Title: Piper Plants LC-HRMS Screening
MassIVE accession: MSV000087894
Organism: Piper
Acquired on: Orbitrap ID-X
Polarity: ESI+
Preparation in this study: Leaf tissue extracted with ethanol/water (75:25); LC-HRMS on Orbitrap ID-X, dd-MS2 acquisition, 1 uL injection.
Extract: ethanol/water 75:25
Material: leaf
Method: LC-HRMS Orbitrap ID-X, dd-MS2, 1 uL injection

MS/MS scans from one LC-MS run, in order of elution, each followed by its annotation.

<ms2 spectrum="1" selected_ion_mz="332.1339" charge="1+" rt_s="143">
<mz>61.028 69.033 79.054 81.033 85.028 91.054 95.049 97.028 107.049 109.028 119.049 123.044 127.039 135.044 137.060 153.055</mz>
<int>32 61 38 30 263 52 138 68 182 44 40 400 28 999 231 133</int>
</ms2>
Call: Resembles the [M+NH4]+ spectrum of 3-[4-[(2S,3R,4S,5S,6R)-3,4,5-trihydroxy-6-(hydroxymethyl)oxan-2-yl]oxyphenyl]prop-2-enoic acid (O=C(O)C=Cc1ccc(OC2OC(CO)C(O)C(O)C2O)cc1, m/z 344.1340); the precursor differs by -C. So [M+NH4]+ of C14H18O8. Treat the relationship as a lead only.
Annotated peaks: m/z 135.044 C8H7O2+ (loss of C6H15NO6); m/z 127.039 C6H7O3+; m/z 123.044 C7H7O2+; m/z 119.049 C8H7O+; m/z 109.028 C6H5O2+; m/z 107.049 C7H7O+; m/z 97.028 C5H5O2+; m/z 95.049 C6H7O+; m/z 91.054 C7H7+; m/z 85.028 C4H5O2+; m/z 81.033 C5H5O+; m/z 79.054 C6H7+; m/z 69.033 C4H5O+; m/z 61.028 C2H5O2+

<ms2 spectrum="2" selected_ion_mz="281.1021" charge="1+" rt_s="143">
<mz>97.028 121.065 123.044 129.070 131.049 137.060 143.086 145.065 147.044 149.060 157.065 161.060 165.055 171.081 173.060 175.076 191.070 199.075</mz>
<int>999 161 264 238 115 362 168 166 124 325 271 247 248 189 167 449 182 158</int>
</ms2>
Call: Ion formula C14H17O6+; adduct and structure open. Confidence 1.00.
Annotated peaks: m/z 199.075 C13H11O2+ (loss of CH6O4); m/z 191.070 C11H11O3+ (loss of C3H6O3); m/z 175.076 C11H11O2+ (loss of C3H6O4); m/z 173.060 C11H9O2+ (loss of C3H8O4); m/z 171.081 C12H11O+ (loss of C2H6O5); m/z 165.055 C9H9O3+ (loss of C5H8O3); m/z 161.060 C10H9O2+ (loss of C4H8O4); m/z 157.065 C11H9O+ (loss of C3H8O5); m/z 149.060 C9H9O2+ (loss of C5H8O4); m/z 147.044 C9H7O2+ (loss of C5H10O4); m/z 145.065 C10H9O+ (loss of C4H8O5); m/z 143.086 C11H11+ (loss of C3H6O6); m/z 137.060 C8H9O2+ (loss of C6H8O4); m/z 131.049 C9H7O+ (loss of C5H10O5); m/z 129.070 C10H9+ (loss of C4H8O6); m/z 123.044 C7H7O2+ (loss of C7H10O4); m/z 121.065 C8H9O+ (loss of C6H8O5); m/z 97.028 C5H5O2+ (loss of C9H12O4)

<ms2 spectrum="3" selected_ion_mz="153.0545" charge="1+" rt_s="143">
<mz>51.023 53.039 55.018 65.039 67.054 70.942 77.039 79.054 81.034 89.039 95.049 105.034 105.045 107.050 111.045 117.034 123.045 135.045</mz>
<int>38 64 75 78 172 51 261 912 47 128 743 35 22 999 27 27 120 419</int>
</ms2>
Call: Ion C8H9O3+, likely [M+H]+ of C8H8O3; structure open. Confidence 0.90.
Annotated peaks: m/z 135.045 C8H7O2+ (loss of H2O); m/z 123.045 C7H7O2+ (loss of CH2O); m/z 107.050 C7H7O+ (loss of CH2O2); m/z 95.049 C6H7O+ (loss of C2H2O2); m/z 89.039 C7H5+ (loss of CH2O2 + H2O); m/z 81.034 C5H5O+ (loss of C3H4O2); m/z 79.054 C6H7+ (loss of C2H2O3); m/z 77.039 C6H5+ (loss of C2H4O3); m/z 67.054 C5H7+ (loss of C3H2O3); m/z 65.039 C5H5+ (loss of C3H4O3); m/z 55.018 C3H3O+ (loss of C5H6O2); m/z 53.039 C4H5+ (loss of C4H4O3)

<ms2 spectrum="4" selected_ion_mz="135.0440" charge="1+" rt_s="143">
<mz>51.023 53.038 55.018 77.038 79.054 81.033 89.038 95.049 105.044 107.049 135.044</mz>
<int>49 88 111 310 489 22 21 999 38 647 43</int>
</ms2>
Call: Ion formula C8H7O2+; adduct and structure open. Confidence 1.00. May be an in-source fragment of 1.
Annotated peaks: m/z 135.044 precursor; m/z 107.049 C7H7O+ (loss of CO); m/z 79.054 C6H7+ (loss of C2O2); m/z 77.038 C6H5+ (loss of C2H2O2); m/z 55.018 C3H3O+ (loss of C5H4O); m/z 53.038 C4H5+ (loss of C4H2O2); m/z 51.023 C4H3+ (loss of C4H4O2)

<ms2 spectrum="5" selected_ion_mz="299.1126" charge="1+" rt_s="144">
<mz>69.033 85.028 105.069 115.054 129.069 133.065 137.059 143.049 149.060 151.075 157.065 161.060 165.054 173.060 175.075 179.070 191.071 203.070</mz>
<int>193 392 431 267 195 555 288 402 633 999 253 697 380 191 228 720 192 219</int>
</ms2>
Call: Ion formula C14H19O7+; adduct and structure open. Confidence 1.00.
Annotated peaks: m/z 203.070 C12H11O3+ (loss of C2H8O4); m/z 191.071 C11H11O3+ (loss of C3H8O4); m/z 179.070 C10H11O3+ (loss of C4H8O4); m/z 175.075 C11H11O2+ (loss of C3H8O5); m/z 173.060 C11H9O2+ (loss of C3H10O5); m/z 165.054 C9H9O3+ (loss of C5H10O4); m/z 161.060 C10H9O2+ (loss of C4H10O5); m/z 157.065 C11H9O+ (loss of C3H10O6); m/z 151.075 C9H11O2+ (loss of C5H8O5); m/z 149.060 C9H9O2+ (loss of C5H10O5); m/z 143.049 C10H7O+ (loss of C4H12O6); m/z 137.059 C8H9O2+ (loss of C6H10O5); m/z 133.065 C9H9O+ (loss of C5H10O6); m/z 129.069 C10H9+ (loss of C4H10O7); m/z 115.054 C9H7+ (loss of C5H12O7); m/z 105.069 C8H9+ (loss of C6H10O7); m/z 85.028 C4H5O2+; m/z 69.033 C4H5O+

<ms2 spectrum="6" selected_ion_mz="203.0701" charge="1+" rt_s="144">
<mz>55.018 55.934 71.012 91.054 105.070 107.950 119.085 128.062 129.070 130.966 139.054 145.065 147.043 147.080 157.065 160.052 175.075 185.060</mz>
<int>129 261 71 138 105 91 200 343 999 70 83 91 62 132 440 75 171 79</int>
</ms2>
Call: Ion formula C12H11O3+; adduct and structure open. Confidence 1.00. Possibly an in-source product of 5.
Annotated peaks: m/z 175.075 C11H11O2+ (loss of CO); m/z 157.065 C11H9O+ (loss of CH2O2); m/z 147.080 C10H11O+ (loss of C2O2); m/z 147.043 C9H7O2+ (loss of C3H4O); m/z 145.065 C10H9O+ (loss of C2H2O2); m/z 139.054 C11H7+ (loss of CH2O2 + H2O); m/z 129.070 C10H9+ (loss of C2H2O3); m/z 128.062 C10H8+•; m/z 119.085 C9H11+ (loss of C3O3); m/z 105.070 C8H9+ (loss of C4H2O3); m/z 91.054 C7H7+ (loss of C5H4O3); m/z 71.012 C3H3O2+ (loss of C9H8O); m/z 55.018 C3H3O+ (loss of C9H8O2)

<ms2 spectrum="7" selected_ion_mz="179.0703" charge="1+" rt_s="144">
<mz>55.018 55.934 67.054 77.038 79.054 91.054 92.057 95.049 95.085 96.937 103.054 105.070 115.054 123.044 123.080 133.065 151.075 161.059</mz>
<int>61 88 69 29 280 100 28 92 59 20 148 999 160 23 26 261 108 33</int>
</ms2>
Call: Ion formula C10H11O3+; adduct and structure open. Confidence 1.00. May be an in-source fragment of 5.
Annotated peaks: m/z 151.075 C9H11O2+ (loss of CO); m/z 133.065 C9H9O+ (loss of CH2O2); m/z 115.054 C9H7+ (loss of CH2O2 + H2O); m/z 105.070 C8H9+ (loss of C2H2O3); m/z 103.054 C8H7+ (loss of C2H4O3); m/z 95.085 C7H11+ (loss of C3O3); m/z 95.049 C6H7O+ (loss of C4H4O2); m/z 91.054 C7H7+ (loss of C3H4O3); m/z 79.054 C6H7+ (loss of C4H4O3); m/z 67.054 C5H7+ (loss of C5H4O3); m/z 55.018 C3H3O+ (loss of C7H8O2)

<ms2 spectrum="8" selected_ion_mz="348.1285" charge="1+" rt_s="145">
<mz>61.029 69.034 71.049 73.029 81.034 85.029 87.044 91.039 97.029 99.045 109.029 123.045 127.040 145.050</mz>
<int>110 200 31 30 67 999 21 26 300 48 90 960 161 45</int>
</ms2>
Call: Ion C14H22NO9+, likely [M+NH4]+ of C14H18O9; structure open. Confidence 0.99.
Ranked candidates for C14H18O9 [M+NH4]+: O=C(O)Cc1ccc(O)c(OC2OC(CO)C(O)C(O)C2O)c1, p=0.11; O=C(O)Cc1ccc(O)cc1OC1OC(CO)C(O)C(O)C1O, p=0.11; Phenylacetic acid + 2O, O-Hex, O=C(O)Cc1cc(O)ccc1OC1OC(CO)C(O)C(O)C1O, p=0.05; O=C(O)Cc1ccc(OC2OC(CO)C(O)C(O)C2O)c(O)c1 (in silico), p=0.05; something else, p=0.68
Annotated peaks: m/z 127.040 C6H7O3+; m/z 123.045 C7H7O2+; m/z 109.029 C6H5O2+; m/z 99.045 C5H7O2+; m/z 97.029 C5H5O2+; m/z 85.029 C4H5O2+; m/z 81.034 C5H5O+; m/z 69.034 C4H5O+; m/z 61.029 C2H5O2+

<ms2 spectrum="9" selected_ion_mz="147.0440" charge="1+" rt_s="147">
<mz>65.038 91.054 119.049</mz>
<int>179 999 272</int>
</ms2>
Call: Ion formula C9H7O2+; adduct and structure open. Confidence 1.00.
Annotated peaks: m/z 119.049 C8H7O+ (loss of CO); m/z 91.054 C7H7+ (loss of C2O2); m/z 65.038 C5H5+ (loss of C4H2O2)

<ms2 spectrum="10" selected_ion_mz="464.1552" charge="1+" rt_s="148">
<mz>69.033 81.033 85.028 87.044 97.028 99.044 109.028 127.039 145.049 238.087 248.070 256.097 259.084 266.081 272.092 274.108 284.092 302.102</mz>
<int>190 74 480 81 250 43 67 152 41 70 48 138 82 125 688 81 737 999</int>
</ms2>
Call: Ion formula C22H26NO10+; adduct and structure open. Confidence 1.00.
Annotated peaks: m/z 302.102 C16H16NO5+ (loss of C6H10O5); m/z 284.092 C16H14NO4+ (loss of C6H12O6); m/z 272.092 C15H14NO4+ (loss of C7H12O6); m/z 266.081 C16H12NO3+ (loss of C6H14O7); m/z 256.097 C15H14NO3+; m/z 248.070 C16H10NO2+; m/z 238.087 C15H12NO2+; m/z 145.049 C6H9O4+; m/z 127.039 C6H7O3+; m/z 109.028 C6H5O2+; m/z 99.044 C5H7O2+; m/z 97.028 C5H5O2+; m/z 87.044 C4H7O2+; m/z 85.028 C4H5O2+; m/z 81.033 C5H5O+; m/z 69.033 C4H5O+

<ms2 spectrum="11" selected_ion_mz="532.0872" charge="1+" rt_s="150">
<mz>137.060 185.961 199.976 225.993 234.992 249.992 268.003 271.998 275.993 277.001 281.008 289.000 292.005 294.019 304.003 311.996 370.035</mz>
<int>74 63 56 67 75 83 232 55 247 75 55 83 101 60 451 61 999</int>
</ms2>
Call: No confident match or formula.

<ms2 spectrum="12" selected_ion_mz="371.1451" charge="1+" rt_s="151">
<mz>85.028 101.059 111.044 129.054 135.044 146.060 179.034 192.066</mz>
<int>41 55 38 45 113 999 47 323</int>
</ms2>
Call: Ion C16H23N2O8+, likely [M+NH4]+ of C16H19NO8; structure open. Confidence 0.97.
Ranked candidates for C16H19NO8 [M+NH4]+: O=C(O)Cc1cn(OC2OC(CO)C(O)C(O)C2O)c2ccccc12, p=0.04; 2-oxindole-3-acetyl-glucose, O=C(CC1C(=O)Nc2ccccc21)OC1OC(CO)C(O)C(O)C1O, p=0.04; O=C(O)Cc1c[nH]c2ccc(OC3OC(CO)C(O)C(O)C3O)cc12 (in silico), p=0.03; something else, p=0.89
Annotated peaks: m/z 192.066 C10H10NO3+ (loss of C6H13NO5); m/z 179.034 C9H7O4+ (loss of C7H16N2O4); m/z 146.060 C9H8NO+; m/z 135.044 C8H7O2+; m/z 129.054 C6H9O3+; m/z 101.059 C5H9O2+; m/z 85.028 C4H5O2+

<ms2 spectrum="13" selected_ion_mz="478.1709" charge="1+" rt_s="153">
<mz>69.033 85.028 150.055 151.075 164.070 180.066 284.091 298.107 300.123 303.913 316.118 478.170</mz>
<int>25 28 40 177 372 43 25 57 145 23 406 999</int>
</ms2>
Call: Ion formula probably C23H28NO10+. Confidence 0.66.
Annotated peaks: m/z 478.170 precursor; m/z 316.118 C17H18NO5+ (loss of C6H10O5); m/z 300.123 C17H18NO4+ (loss of C6H10O6); m/z 298.107 C17H16NO4+ (loss of C6H12O6); m/z 284.091 C16H14NO4+ (loss of C7H14O6); m/z 180.066 C9H10NO3+; m/z 164.070 C9H10NO2+; m/z 151.075 C9H11O2+; m/z 150.055 C8H8NO2+; m/z 85.028 C4H5O2+; m/z 69.033 C4H5O+

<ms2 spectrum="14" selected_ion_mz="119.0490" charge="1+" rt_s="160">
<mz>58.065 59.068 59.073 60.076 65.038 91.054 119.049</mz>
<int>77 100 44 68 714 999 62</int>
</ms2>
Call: Ion formula C8H7O+; adduct and structure open. Confidence 0.99.
Annotated peaks: m/z 119.049 precursor; m/z 91.054 C7H7+ (loss of CO); m/z 65.038 C5H5+ (loss of C3H2O)

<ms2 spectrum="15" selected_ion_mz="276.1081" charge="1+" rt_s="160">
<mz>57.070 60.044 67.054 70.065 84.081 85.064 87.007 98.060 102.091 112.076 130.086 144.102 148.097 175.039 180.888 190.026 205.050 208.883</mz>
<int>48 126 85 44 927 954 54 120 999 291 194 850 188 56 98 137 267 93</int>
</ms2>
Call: Ion formula C11H18NO7+; adduct and structure open. Confidence 0.97.
Annotated peaks: m/z 205.050 C11H9O4+ (loss of H9NO3); m/z 190.026 C10H6O4+•; m/z 175.039 C10H7O3+ (loss of CH11NO4); m/z 148.097 C6H14NO3+ (loss of C5H4O4); m/z 144.102 C7H14NO2+ (loss of C4H4O5); m/z 130.086 C6H12NO2+ (loss of C5H6O5); m/z 112.076 C6H10NO+ (loss of C5H8O6); m/z 102.091 C5H12NO+ (loss of C6H6O6); m/z 98.060 C5H8NO+ (loss of C6H10O6); m/z 87.007 C3H3O3+ (loss of C8H15NO4); m/z 85.064 C5H9O+ (loss of C6H9NO6); m/z 84.081 C5H10N+ (loss of C6H8O7); m/z 70.065 C4H8N+; m/z 67.054 C5H7+; m/z 60.044 C2H6NO+; m/z 57.070 C4H9+

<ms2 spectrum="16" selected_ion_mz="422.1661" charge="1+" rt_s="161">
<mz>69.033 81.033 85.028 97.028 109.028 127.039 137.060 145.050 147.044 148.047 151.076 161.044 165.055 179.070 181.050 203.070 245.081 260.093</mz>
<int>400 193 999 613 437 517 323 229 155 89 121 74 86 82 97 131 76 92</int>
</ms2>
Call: Ion formula probably C17H28NO11+. Confidence 0.77.
Annotated peaks: m/z 245.081 C14H13O4+ (loss of C3H15NO7); m/z 203.070 C12H11O3+; m/z 181.050 C9H9O4+; m/z 179.070 C10H11O3+; m/z 161.044 C6H9O5+; m/z 151.076 C9H11O2+; m/z 147.044 C9H7O2+; m/z 145.050 C6H9O4+; m/z 137.060 C8H9O2+; m/z 127.039 C6H7O3+; m/z 109.028 C6H5O2+; m/z 97.028 C5H5O2+; m/z 85.028 C4H5O2+; m/z 81.033 C5H5O+; m/z 69.033 C4H5O+

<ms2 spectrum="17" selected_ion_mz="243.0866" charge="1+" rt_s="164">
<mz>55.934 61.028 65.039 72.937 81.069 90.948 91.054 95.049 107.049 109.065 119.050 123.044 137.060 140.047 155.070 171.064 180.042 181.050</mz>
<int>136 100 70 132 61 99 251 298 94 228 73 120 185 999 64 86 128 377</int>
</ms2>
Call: Ion C11H15O6+, likely [M+H]+ of C11H14O6; structure open. Likely class: Organooxygen compounds. Confidence 0.96.
Ranked candidates for C11H14O6 [M+H]+: 2,3-dihydroxy-1-(4-hydroxy-3,5-dimethoxyphenyl)propan-1-one, COc1cc(C(=O)C(O)CO)cc(OC)c1O, p=0.50; 3,3-dihydroxy-1-(4-hydroxy-3,5-dimethoxyphenyl)propan-1-one, COc1cc(C(=O)CC(O)O)cc(OC)c1O, p=0.06; syringylglycerol, COc1cc(C(=O)OCCO)cc(OC)c1O, p=0.03; something else, p=0.41
Annotated peaks: m/z 181.050 C9H9O4+ (loss of C2H6O2); m/z 180.042 C9H8O4+•; m/z 171.064 C8H11O4+ (loss of C3H4O2); m/z 155.070 C8H11O3+ (loss of C3H4O3); m/z 140.047 C7H8O3+•; m/z 137.060 C8H9O2+ (loss of C3H6O4); m/z 123.044 C7H7O2+ (loss of C4H8O4); m/z 119.050 C8H7O+ (loss of C3H8O5); m/z 109.065 C7H9O+ (loss of C4H6O5); m/z 107.049 C7H7O+ (loss of C4H8O5); m/z 95.049 C6H7O+ (loss of C5H8O5); m/z 91.054 C7H7+ (loss of C4H8O6); m/z 81.069 C6H9+ (loss of C5H6O6); m/z 65.039 C5H5+ (loss of C6H10O6); m/z 61.028 C2H5O2+ (loss of C9H10O4)

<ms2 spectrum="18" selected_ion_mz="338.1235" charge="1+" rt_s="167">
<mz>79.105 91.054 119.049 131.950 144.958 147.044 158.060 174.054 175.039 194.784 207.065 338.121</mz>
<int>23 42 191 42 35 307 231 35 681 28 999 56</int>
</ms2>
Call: Ion formula C16H20NO7+; adduct and structure open. Confidence 1.00.
Annotated peaks: m/z 338.121 precursor; m/z 207.065 C11H11O4+ (loss of C5H9NO3); m/z 175.039 C10H7O3+ (loss of C6H13NO4); m/z 158.060 C10H8NO+ (loss of C6H12O6); m/z 147.044 C9H7O2+ (loss of C7H13NO5); m/z 119.049 C8H7O+; m/z 91.054 C7H7+

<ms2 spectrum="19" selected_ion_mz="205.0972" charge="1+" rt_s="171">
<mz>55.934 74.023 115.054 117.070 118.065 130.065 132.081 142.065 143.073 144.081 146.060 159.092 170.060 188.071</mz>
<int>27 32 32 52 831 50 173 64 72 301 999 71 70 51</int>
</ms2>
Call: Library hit: Tryptophan; C11H12N2O2; [M+H]+; NC(Cc1c[nH]c2ccccc12)C(=O)O. Regioisomers cannot be ruled out by MS2.
Annotated peaks: m/z 188.071 C11H10NO2+ (loss of NH3); m/z 170.060 C11H8NO+ (loss of H2O + NH3); m/z 159.092 C10H11N2+ tryptophan immonium; m/z 146.060 C9H8NO+ (loss of C2H5NO); m/z 144.081 C10H10N+ (loss of CH3NO2); m/z 142.065 C10H8N+ (loss of CH5NO2); m/z 132.081 C9H10N+ (loss of C2H3NO2); m/z 130.065 C9H8N+ indolylmethyl (quinolinium); m/z 118.065 C8H8N+ (loss of C3H5NO2); m/z 117.070 C9H9+ (loss of C2H4N2O2); m/z 115.054 C9H7+ (loss of C2H6N2O2); m/z 74.023 C2H4NO2+ (loss of C9H9N)

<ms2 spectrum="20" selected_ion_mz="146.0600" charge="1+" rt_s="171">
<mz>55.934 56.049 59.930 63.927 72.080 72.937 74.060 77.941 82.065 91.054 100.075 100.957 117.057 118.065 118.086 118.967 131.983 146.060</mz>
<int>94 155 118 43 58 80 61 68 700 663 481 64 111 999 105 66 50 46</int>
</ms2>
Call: Ion formula C9H8NO+; adduct and structure open. May be an in-source fragment. Confidence 0.99.
Annotated peaks: m/z 146.060 precursor; m/z 118.065 C8H8N+ (loss of CO); m/z 117.057 C8H7N+•; m/z 91.054 C7H7+ (loss of C2HNO)

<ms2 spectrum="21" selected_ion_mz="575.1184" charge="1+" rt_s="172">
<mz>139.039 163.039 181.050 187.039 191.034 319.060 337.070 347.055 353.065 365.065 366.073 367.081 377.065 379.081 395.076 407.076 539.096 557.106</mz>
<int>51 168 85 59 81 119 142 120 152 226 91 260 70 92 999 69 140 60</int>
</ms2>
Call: Ion C30H23O12+, likely [M+H]+ of C30H22O12; structure open. Confidence 0.94.
Annotated peaks: m/z 557.106 C30H21O11+ (loss of H2O); m/z 539.096 C30H19O10+ (loss of 2 H2O); m/z 407.076 C22H15O8+ (loss of C8H8O4); m/z 395.076 C21H15O8+ (loss of C9H8O4); m/z 379.081 C21H15O7+ (loss of C9H8O5); m/z 377.065 C21H13O7+ (loss of C9H10O5); m/z 367.081 C20H15O7+; m/z 365.065 C20H13O7+; m/z 353.065 C19H13O7+; m/z 347.055 C20H11O6+; m/z 337.070 C19H13O6+; m/z 319.060 C19H11O5+; m/z 191.034 C10H7O4+; m/z 187.039 C11H7O3+; m/z 181.050 C9H9O4+; m/z 163.039 C9H7O3+; m/z 139.039 C7H7O3+

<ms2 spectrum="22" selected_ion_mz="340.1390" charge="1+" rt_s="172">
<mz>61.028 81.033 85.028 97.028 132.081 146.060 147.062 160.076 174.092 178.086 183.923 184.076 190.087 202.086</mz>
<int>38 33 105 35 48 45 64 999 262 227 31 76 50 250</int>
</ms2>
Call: Ion C16H22NO7+, likely [M+H]+ of C16H21NO7; structure open. Confidence 0.96.
Ranked candidates for C16H21NO7 [M+H]+: OCC1OC(N2c3ccccc3C3(O)CCOC23)C(O)C(O)C1O, p=0.16; something else, p=0.84
Annotated peaks: m/z 202.086 C12H12NO2+ (loss of C4H10O5); m/z 184.076 C12H10NO+ (loss of C4H12O6); m/z 178.086 C10H12NO2+ (loss of C6H10O5); m/z 174.092 C11H12NO+ (loss of C5H10O6); m/z 160.076 C10H10NO+ (loss of C6H12O6); m/z 146.060 C9H8NO+ (loss of C7H14O6); m/z 132.081 C9H10N+; m/z 85.028 C4H5O2+

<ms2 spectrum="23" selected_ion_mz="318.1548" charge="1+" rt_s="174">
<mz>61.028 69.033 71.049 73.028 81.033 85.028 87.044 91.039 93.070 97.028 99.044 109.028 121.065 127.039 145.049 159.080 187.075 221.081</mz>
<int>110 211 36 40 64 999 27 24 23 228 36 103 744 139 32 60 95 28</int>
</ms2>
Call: [M+NH4]+, C14H20O7, OCC1OC(OCCc2ccc(O)cc2)C(O)C(O)C1O, Salidroside [level 2] Could also be 2-[4-(2-hydroxyethyl)phenoxy]-6-(hydroxymethyl)oxane-3,4,5-triol (OCCc1ccc(OC2OC(CO)C(O)C(O)C2O)cc1).
Annotated peaks: m/z 187.075 C12H11O2+ (loss of C2H13NO5); m/z 159.080 C11H11O+ (loss of C3H13NO6); m/z 145.049 C6H9O4+ (loss of C8H15NO3); m/z 127.039 C6H7O3+ (loss of C8H17NO4); m/z 121.065 C8H9O+ (loss of C6H15NO6); m/z 109.028 C6H5O2+; m/z 99.044 C5H7O2+; m/z 97.028 C5H5O2+; m/z 93.070 C7H9+; m/z 91.039 C3H7O3+; m/z 87.044 C4H7O2+; m/z 85.028 C4H5O2+; m/z 81.033 C5H5O+; m/z 73.028 C3H5O2+; m/z 71.049 C4H7O+; m/z 69.033 C4H5O+; m/z 61.028 C2H5O2+

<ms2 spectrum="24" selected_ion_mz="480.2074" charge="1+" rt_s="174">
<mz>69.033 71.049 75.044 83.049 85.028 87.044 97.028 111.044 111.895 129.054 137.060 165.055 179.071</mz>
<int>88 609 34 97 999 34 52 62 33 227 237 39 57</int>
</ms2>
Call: Neutral formula C20H30O12 ([M+NH4]+); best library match Verbasoside, SMILES c1(O)cc(CCOC2OC(CO)C(O)C(OC3OC(C)C(O)C(O)C3O)C2O)ccc1O. Isomers are not excluded.
Annotated peaks: m/z 179.071 C10H11O3+; m/z 137.060 C8H9O2+; m/z 129.054 C6H9O3+; m/z 111.044 C6H7O2+; m/z 97.028 C5H5O2+; m/z 85.028 C4H5O2+; m/z 83.049 C5H7O+; m/z 75.044 C3H7O2+; m/z 71.049 C4H7O+; m/z 69.033 C4H5O+

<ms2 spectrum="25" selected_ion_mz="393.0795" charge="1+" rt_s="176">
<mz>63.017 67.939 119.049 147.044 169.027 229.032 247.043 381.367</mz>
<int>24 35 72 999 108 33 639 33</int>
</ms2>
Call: Ion C16H18NaO10+, likely [M+Na]+ of C16H18O10; structure open. Confidence 0.98.
Annotated peaks: m/z 247.043 C7H12NaO8+ (loss of C9H6O2); m/z 169.027 C9H6NaO2+; m/z 147.044 C9H7O2+; m/z 119.049 C8H7O+

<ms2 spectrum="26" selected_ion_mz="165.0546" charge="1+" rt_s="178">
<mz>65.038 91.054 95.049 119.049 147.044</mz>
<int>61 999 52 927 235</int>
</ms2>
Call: Ion formula C9H9O3+; adduct and structure open. Confidence 1.00.
Annotated peaks: m/z 147.044 C9H7O2+ (loss of H2O); m/z 119.049 C8H7O+ (loss of CH2O2); m/z 95.049 C6H7O+ (loss of C3H2O2); m/z 91.054 C7H7+ (loss of C2H2O3); m/z 65.038 C5H5+ (loss of C4H4O3)

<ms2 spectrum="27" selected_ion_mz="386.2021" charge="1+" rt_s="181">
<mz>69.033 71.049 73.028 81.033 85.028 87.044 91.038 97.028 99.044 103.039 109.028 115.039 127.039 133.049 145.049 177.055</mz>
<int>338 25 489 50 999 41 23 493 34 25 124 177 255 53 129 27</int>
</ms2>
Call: Ion C15H32NO10+, likely [M+NH4]+ of C15H28O10; structure open. Confidence 0.98.
Annotated peaks: m/z 145.049 C6H9O4+; m/z 133.049 C5H9O4+; m/z 127.039 C6H7O3+; m/z 115.039 C5H7O3+; m/z 109.028 C6H5O2+; m/z 97.028 C5H5O2+; m/z 87.044 C4H7O2+; m/z 85.028 C4H5O2+; m/z 81.033 C5H5O+; m/z 73.028 C3H5O2+; m/z 69.033 C4H5O+

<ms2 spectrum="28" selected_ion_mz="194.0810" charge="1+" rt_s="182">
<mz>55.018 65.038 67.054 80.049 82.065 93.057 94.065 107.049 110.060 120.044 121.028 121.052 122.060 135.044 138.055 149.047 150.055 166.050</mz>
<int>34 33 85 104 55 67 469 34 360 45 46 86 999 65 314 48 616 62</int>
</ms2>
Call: Ion formula C10H12NO3+; adduct and structure open. Confidence 0.99.
Annotated peaks: m/z 166.050 C8H8NO3+ (loss of C2H4); m/z 150.055 C8H8NO2+ (loss of C2H4O); m/z 138.055 C7H8NO2+ (loss of C3H4O); m/z 135.044 C8H7O2+ (loss of C2H5NO); m/z 122.060 C7H8NO+ (loss of C3H4O2); m/z 121.028 C7H5O2+ (loss of C3H7NO); m/z 120.044 C7H6NO+ (loss of C3H6O2); m/z 110.060 C6H8NO+ (loss of C4H4O2); m/z 94.065 C6H8N+ (loss of C4H4O3); m/z 82.065 C5H8N+ (loss of C5H4O3); m/z 80.049 C5H6N+ (loss of C5H6O3); m/z 67.054 C5H7+ (loss of C5H5NO3)

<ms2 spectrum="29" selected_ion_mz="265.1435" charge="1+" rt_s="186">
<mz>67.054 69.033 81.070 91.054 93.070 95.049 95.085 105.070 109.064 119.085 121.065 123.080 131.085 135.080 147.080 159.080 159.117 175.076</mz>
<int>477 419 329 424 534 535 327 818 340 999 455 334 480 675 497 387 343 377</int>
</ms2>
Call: Ion formula C15H21O4+; adduct and structure open. Confidence 1.00.
Annotated peaks: m/z 175.076 C11H11O2+ (loss of C4H10O2); m/z 159.117 C12H15+ (loss of C3H6O4); m/z 159.080 C11H11O+ (loss of C4H10O3); m/z 147.080 C10H11O+ (loss of C5H10O3); m/z 135.080 C9H11O+ (loss of C6H10O3); m/z 131.085 C10H11+ (loss of C5H10O4); m/z 123.080 C8H11O+ (loss of C7H10O3); m/z 121.065 C8H9O+ (loss of C7H12O3); m/z 119.085 C9H11+ (loss of C6H10O4); m/z 109.064 C7H9O+ (loss of C8H12O3); m/z 105.070 C8H9+ (loss of C7H12O4); m/z 95.085 C7H11+ (loss of C8H10O4); m/z 95.049 C6H7O+ (loss of C9H14O3); m/z 93.070 C7H9+ (loss of C8H12O4); m/z 91.054 C7H7+ (loss of C8H14O4); m/z 81.070 C6H9+ (loss of C9H12O4); m/z 69.033 C4H5O+ (loss of C11H16O3); m/z 67.054 C5H7+ (loss of C10H14O4)
